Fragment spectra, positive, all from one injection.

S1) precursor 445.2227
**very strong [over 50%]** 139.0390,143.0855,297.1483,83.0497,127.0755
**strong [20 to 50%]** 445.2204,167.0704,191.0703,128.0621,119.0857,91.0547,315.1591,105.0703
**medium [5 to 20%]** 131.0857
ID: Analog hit: Citreoviridin | COc1cc(=O)oc(C=CC=CC=CC(C)=CC2(C)OC(C)C(C)(O)C2O)c1C | [M+H]+ | delta +42.0106 | +C2H2O. Likely C25H32O7, observed as [M+H]+. The link is tentative. It comes off at 11.7 min.
Peak formulas, by exact mass: 83.0497 C5H7O+; 91.0547 C7H7+; 105.0703 C8H9+; 119.0857 C9H11+; 127.0755 C7H11O2+; 128.0621 C10H8+•; 131.0857 C10H11+; 139.0390 C7H7O3+; 143.0855 C11H11+; 167.0704 C9H11O3+; 191.0703 C11H11O3+; 297.1483 C19H21O3+ loss of C6H12O4; 315.1591 C19H23O4+ loss of C6H10O3; 445.2204 precursor

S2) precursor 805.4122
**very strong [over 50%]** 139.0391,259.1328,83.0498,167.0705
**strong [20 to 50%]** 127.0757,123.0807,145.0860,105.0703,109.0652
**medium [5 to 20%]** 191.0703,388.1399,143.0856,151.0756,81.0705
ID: Composition C46H61O12+; not identified further. It comes off at 11.7 min.
Peak formulas, by exact mass: 81.0705 C6H9+; 83.0498 C5H7O+; 105.0703 C8H9+; 109.0652 C7H9O+; 123.0807 C8H11O+; 127.0757 C7H11O2+; 139.0391 C7H7O3+; 143.0856 C11H11+; 145.0860 C7H13O3+; 151.0756 C9H11O2+; 167.0705 C9H11O3+; 191.0703 C11H11O3+; 259.1328 C16H19O3+
Ranked candidates for C23H30O6 [2M+H]+: Citreoviridin, COc1cc(=O)oc(C=CC=CC=CC(C)=CC2(C)OC(C)C(C)(O)C2O)c1C: 0.30; Citreoviridin 1b, COc1cc(C=CC=CC=CC(C)=CC2(C)OC(C)C(C)(O)C2O)oc(=O)c1C: 0.13; other: 0.57

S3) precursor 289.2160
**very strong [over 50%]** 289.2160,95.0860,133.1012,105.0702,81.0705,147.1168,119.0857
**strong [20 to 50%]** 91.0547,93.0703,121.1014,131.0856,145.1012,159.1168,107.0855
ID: Composition C19H29O2+; not identified further. It comes off at 11.5 min.
Peak formulas, by exact mass: 81.0705 C6H9+; 91.0547 C7H7+ loss of C12H22O2; 93.0703 C7H9+ loss of C12H20O2; 95.0860 C7H11+ loss of C12H18O2; 105.0702 C8H9+ loss of C11H20O2; 107.0855 C8H11+ loss of C11H18O2; 119.0857 C9H11+ loss of C10H18O2; 121.1014 C9H13+ loss of C10H16O2; 131.0856 C10H11+ loss of C9H18O2; 133.1012 C10H13+ loss of C9H16O2; 145.1012 C11H13+ loss of C8H16O2; 147.1168 C11H15+ loss of C8H14O2; 159.1168 C12H15+ loss of C7H14O2; 289.2160 precursor

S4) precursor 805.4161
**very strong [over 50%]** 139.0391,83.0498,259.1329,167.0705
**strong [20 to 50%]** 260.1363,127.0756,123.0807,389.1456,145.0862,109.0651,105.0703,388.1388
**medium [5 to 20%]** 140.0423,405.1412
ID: Composition C46H61O12+; not identified further. It comes off at 11.7 min.
Peak formulas, by exact mass: 83.0498 C5H7O+; 105.0703 C8H9+; 109.0651 C7H9O+; 123.0807 C8H11O+; 127.0756 C7H11O2+; 139.0391 C7H7O3+; 145.0862 C7H13O3+; 167.0705 C9H11O3+; 259.1329 C16H19O3+; 389.1456 C17H25O10+
Ranked candidates for C23H30O6 [2M+H]+: Citreoviridin, COc1cc(=O)oc(C=CC=CC=CC(C)=CC2(C)OC(C)C(C)(O)C2O)c1C: 0.30; Citreoviridin 1b, COc1cc(C=CC=CC=CC(C)=CC2(C)OC(C)C(C)(O)C2O)oc(=O)c1C: 0.13; other: 0.57

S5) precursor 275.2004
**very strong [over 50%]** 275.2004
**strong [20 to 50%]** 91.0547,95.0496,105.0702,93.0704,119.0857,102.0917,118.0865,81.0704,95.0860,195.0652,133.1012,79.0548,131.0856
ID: Composition C18H27O2+; not identified further. It comes off at 11.3 min.
Peak formulas, by exact mass: 79.0548 C6H7+ loss of C12H20O2; 81.0704 C6H9+ loss of C12H18O2; 91.0547 C7H7+ loss of C11H20O2; 93.0704 C7H9+ loss of C11H18O2; 95.0496 C6H7O+ loss of C12H20O; 95.0860 C7H11+ loss of C11H16O2; 105.0702 C8H9+ loss of C10H18O2; 119.0857 C9H11+ loss of C9H16O2; 131.0856 C10H11+ loss of C8H16O2; 133.1012 C10H13+ loss of C8H14O2; 275.2004 precursor

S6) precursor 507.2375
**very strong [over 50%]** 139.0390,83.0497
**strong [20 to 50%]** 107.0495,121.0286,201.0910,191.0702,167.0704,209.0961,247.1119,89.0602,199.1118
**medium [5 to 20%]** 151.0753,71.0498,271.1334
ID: Best formula C30H34O7 as [M+H]+; not identified further. It comes off at 11.2 min.
Peak formulas, by exact mass: 71.0498 C4H7O+; 83.0497 C5H7O+; 107.0495 C7H7O+; 121.0286 C7H5O2+; 139.0390 C7H7O3+; 151.0753 C9H11O2+; 167.0704 C9H11O3+; 191.0702 C11H11O3+; 199.1118 C14H15O+; 201.0910 C13H13O2+; 209.0961 C15H13O+; 247.1119 C18H15O+; 271.1334 C17H19O3+

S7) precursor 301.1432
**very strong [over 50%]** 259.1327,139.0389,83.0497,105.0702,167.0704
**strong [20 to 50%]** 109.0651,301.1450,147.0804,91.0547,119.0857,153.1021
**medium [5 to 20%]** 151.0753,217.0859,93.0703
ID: Composition C18H21O4+; not identified further. It comes off at 11.4 min.
Peak formulas, by exact mass: 83.0497 C5H7O+; 91.0547 C7H7+; 93.0703 C7H9+; 105.0702 C8H9+ loss of C10H12O4; 109.0651 C7H9O+ loss of C11H12O3; 119.0857 C9H11+ loss of C9H10O4; 139.0389 C7H7O3+ loss of C11H14O; 147.0804 C10H11O+ loss of C8H10O3; 151.0753 C9H11O2+ loss of C9H10O2; 167.0704 C9H11O3+ loss of C9H10O; 217.0859 C13H13O3+ loss of C5H8O; 259.1327 C16H19O3+ loss of C2H2O; 301.1450 precursor

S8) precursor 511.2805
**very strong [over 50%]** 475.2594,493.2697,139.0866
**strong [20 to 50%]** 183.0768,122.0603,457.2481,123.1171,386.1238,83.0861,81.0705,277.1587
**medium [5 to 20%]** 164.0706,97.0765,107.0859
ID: C29H39N2O6+; most likely C29H38N2O6 as [M+H]+. No structure assigned. It comes off at 11.6 min.
Peak formulas, by exact mass: 81.0705 C6H9+; 83.0861 C6H11+; 97.0765 C5H9N2+; 107.0859 C8H11+; 122.0603 C7H8NO+; 123.1171 C9H15+; 139.0866 C7H11N2O+; 164.0706 C9H10NO2+; 183.0768 C8H11N2O3+; 277.1587 C20H21O+; 457.2481 C29H33N2O3+ loss of 3 H2O; 475.2594 C29H35N2O4+ loss of 2 H2O; 493.2697 C29H37N2O5+ loss of H2O

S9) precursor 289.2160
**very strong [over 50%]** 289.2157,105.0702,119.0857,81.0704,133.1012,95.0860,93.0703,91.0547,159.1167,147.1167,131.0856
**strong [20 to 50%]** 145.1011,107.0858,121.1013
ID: Composition C19H29O2+; not identified further. It comes off at 11.1 min.
Peak formulas, by exact mass: 81.0704 C6H9+; 91.0547 C7H7+ loss of C12H22O2; 93.0703 C7H9+ loss of C12H20O2; 95.0860 C7H11+ loss of C12H18O2; 105.0702 C8H9+ loss of C11H20O2; 107.0858 C8H11+ loss of C11H18O2; 119.0857 C9H11+ loss of C10H18O2; 121.1013 C9H13+ loss of C10H16O2; 131.0856 C10H11+ loss of C9H18O2; 133.1012 C10H13+ loss of C9H16O2; 145.1011 C11H13+ loss of C8H16O2; 147.1167 C11H15+ loss of C8H14O2; 159.1167 C12H15+ loss of C7H14O2; 289.2157 precursor

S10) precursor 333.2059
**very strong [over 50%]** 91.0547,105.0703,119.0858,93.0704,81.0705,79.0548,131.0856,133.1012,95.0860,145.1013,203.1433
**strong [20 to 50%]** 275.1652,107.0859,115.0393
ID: Composition C20H29O4+; not identified further. It comes off at 11.3 min.
Peak formulas, by exact mass: 79.0548 C6H7+; 81.0705 C6H9+; 91.0547 C7H7+; 93.0704 C7H9+; 95.0860 C7H11+; 105.0703 C8H9+; 107.0859 C8H11+; 115.0393 C5H7O3+; 119.0858 C9H11+; 131.0856 C10H11+; 133.1012 C10H13+; 145.1013 C11H13+ loss of C9H16O4; 203.1433 C14H19O+ loss of C6H10O3; 275.1652 C17H23O3+ loss of C3H6O

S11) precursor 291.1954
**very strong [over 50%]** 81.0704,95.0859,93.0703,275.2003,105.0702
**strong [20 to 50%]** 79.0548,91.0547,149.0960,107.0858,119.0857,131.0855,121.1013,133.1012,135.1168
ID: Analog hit: 8-[3-oxo-2-[(E)-pent-2-enyl]cyclopenten-1-yl]octanoic acid | CCC=CCC1=C(CCCCCCCC(=O)O)CCC1=O | [M+H]+ | delta -2.0157 | -H2. Formula C18H26O3, [M+H]+. The link is tentative. It comes off at 11.4 min.
Peak formulas, by exact mass: 79.0548 C6H7+; 81.0704 C6H9+; 91.0547 C7H7+; 93.0703 C7H9+ loss of C11H18O3; 95.0859 C7H11+ loss of C11H16O3; 105.0702 C8H9+ loss of C10H18O3; 107.0858 C8H11+ loss of C10H16O3; 119.0857 C9H11+ loss of C9H16O3; 121.1013 C9H13+ loss of C9H14O3; 131.0855 C10H11+ loss of C8H16O3; 133.1012 C10H13+ loss of C8H14O3; 135.1168 C10H15+ loss of C8H12O3; 149.0960 C10H13O+ loss of C8H14O2

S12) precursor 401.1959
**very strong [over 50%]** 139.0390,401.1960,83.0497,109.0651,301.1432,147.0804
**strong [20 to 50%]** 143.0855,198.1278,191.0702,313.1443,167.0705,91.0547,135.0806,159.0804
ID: Composition C23H29O6+; not identified further. It comes off at 11.4 min.
Peak formulas, by exact mass: 83.0497 C5H7O+; 91.0547 C7H7+; 109.0651 C7H9O+; 135.0806 C9H11O+; 139.0390 C7H7O3+; 143.0855 C11H11+; 147.0804 C10H11O+; 159.0804 C11H11O+; 167.0705 C9H11O3+; 191.0702 C11H11O3+; 301.1432 C18H21O4+ loss of C5H8O2; 313.1443 C19H21O4+ loss of C4H8O2; 401.1960 precursor

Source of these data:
Species named by the depositors: Streptomyces
Instrument: Q Exactive
Study design: Streptomyces species, including clavulanic acid producers, were grown on solid media and extracted with methanol (M) or PBS. Extracts were compared by untargeted LC-MS/MS to link metabolites to biosynthetic gene clusters. Runs include overexpression and knockout strains versus wild type, several media, environmental samples, media controls and blanks.
Genotype: wild type
Extract: methanol
Dataset: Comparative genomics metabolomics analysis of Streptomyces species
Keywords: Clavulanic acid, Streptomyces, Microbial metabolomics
